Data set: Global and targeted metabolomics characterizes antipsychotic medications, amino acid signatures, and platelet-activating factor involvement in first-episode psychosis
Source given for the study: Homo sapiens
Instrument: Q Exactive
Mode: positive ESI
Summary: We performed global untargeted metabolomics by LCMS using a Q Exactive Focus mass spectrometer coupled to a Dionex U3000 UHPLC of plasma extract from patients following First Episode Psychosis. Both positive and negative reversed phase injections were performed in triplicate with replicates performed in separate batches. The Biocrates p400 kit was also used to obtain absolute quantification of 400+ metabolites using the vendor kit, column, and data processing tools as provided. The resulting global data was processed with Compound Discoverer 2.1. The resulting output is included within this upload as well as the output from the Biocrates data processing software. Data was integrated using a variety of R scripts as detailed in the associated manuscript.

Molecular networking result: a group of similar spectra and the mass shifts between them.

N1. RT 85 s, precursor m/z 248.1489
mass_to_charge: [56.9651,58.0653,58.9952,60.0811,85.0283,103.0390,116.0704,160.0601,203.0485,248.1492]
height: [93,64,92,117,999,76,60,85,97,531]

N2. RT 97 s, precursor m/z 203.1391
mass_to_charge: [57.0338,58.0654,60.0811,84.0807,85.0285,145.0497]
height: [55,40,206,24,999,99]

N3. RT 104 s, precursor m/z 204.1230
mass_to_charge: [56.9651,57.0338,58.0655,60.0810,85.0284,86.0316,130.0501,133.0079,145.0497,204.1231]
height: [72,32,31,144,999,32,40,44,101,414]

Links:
N3 vs N2: delta m/z 0.9838, +O -HN
N1 vs N3: delta m/z 44.0260, +C2H4O

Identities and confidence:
N3: Neutral formula C9H17NO4 ([M+H]+); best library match Acetylcarnitine, SMILES CC(=O)OC(CC(=O)[O-])C[N+](C)(C)C. Lipid shorthand: CAR 2:0. (Lipids and lipid-like molecules > Fatty Acyls)
N2: The ion is C9H19N2O3+.
N1: Fragments are those of a acylcarnitine. Mass fits CAR 4:0;O, C11H21NO5, as [M+H]+.
